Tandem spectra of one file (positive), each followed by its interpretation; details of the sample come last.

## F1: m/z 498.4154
1) 109.1030 = 3
2) 127.1110 = 3
3) 201.1478 = 45 <C11H21O3+>
4) 245.2297 = 3
5) 263.2370 = 4
6) 309.2446 = 5 <C19H33O3+>
7) 337.2733 = 54 <C21H37O3+>
8) 463.3773 = 100 <C29H51O4+ (loss of H2O + NH3)>
9) 481.3902 = 5 <C29H53O5+ (loss of NH3)>
10) 498.4103 = 30
Level 3: DG 8:0_18:2 | C29H52O5 | [M+NH4]+. Retention time: 5.0 min.

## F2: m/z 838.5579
1) 337.2747 = 100 <C21H37O3+>
2) 339.2894 = 16 <C21H39O3+>
3) 385.2762 = 13 <C25H37O3+>
4) 387.2898 = 67 <C25H39O3+>
5) 649.5194 = 6
6) 653.5512 = 15
7) 785.5104 = 9 <C46H74O8P+ (loss of 2 H2O + NH3)>
8) 803.5224 = 23 <C46H76O9P+ (loss of H2O + NH3)>
9) 803.6037 = 9
10) 821.5338 = 42 <C46H78O10P+ (loss of NH3)>
The ion is C46H81NO10P+. Retention time: 5.1 min.

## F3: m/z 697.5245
1) 146.9807 = 1
2) 503.3721 = 1
3) 514.4598 = 15 <C32H61NNaO2+>
4) 637.3083 = 1
5) 638.4515 = 27 <C34H66NNaO6P+ (loss of C3H9N)>
6) 679.4191 = 1
7) 695.3002 = 1
8) 697.5227 = 100 <C37H75N2NaO6P+ (precursor)>
[M+Na]+ of SM 32:1;O2, C37H75N2O6P. Retention time: 5.1 min.

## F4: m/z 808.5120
1) 184.0732 = 5
2) 337.2756 = 10 <C21H37O3+>
3) 614.1827 = 4
4) 623.5020 = 93
5) 790.5316 = 2
6) 808.5123 = 100 <C44H75NO10P+ (precursor)>
Level 3: PS 38:6 | C44H74NO10P | [M+H]+. Retention time: 5.1 min.

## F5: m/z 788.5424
1) 337.2714 = 2
2) 599.5045 = 100 <C39H67O4+>
3) 753.2344 = 4
4) 771.5202 = 12 <C42H76O10P+ (loss of NH3)>
5) 788.5442 = 60 <C42H79NO10P+ (precursor)>
[M+NH4]+ of PG 36:4, C42H75O10P (rule-based lipid annotation). Retention time: 5.2 min.

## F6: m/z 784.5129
1) 184.0735 = 13
2) 599.5038 = 100 <C39H67O4+>
3) 625.5159 = 2
4) 766.5659 = 7
[M+H]+ of PS 36:4, C42H74NO10P (rule-based lipid annotation). Retention time: 5.2 min.

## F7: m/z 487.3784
1) 149.0942 = 5
2) 151.0752 = 8 <C9H11O2+>
3) 165.0912 = 18 <C10H13O2+>
4) 177.0914 = 9 <C11H13O2+>
5) 203.1065 = 5 <C13H15O2+>
6) 223.0990 = 6
7) 427.0117 = 9
8) 427.3575 = 34 <C29H47O2+ (loss of C2H4O2)>
9) 445.3681 = 83 <C29H49O3+ (loss of C2H2O)>
10) 487.3776 = 100 <C31H51O4+ (precursor)>
The ion is C31H51O4+. Retention time: 5.3 min.

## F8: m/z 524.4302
1) 107.0880 = 3
2) 133.1020 = 4 <C10H13+>
3) 135.1168 = 7 <C10H15+>
4) 227.1625 = 23
5) 229.1785 = 6
6) 335.2579 = 3
7) 337.2743 = 34 <C21H37O3+>
8) 489.3938 = 100 <C31H53O4+ (loss of H2O + NH3)>
9) 507.4065 = 11 <C31H55O5+ (loss of NH3)>
10) 524.4262 = 20 <C31H58NO5+ (precursor)>
C31H58NO5+; most likely C31H54O5 as [M+NH4]+. No structure assigned. Class: Glycerolipids. Retention time: 5.3 min.

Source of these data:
Species: Rattus norvegicus
Sample: material: mammary gland fat pad; method: QTOF positive mode
Project: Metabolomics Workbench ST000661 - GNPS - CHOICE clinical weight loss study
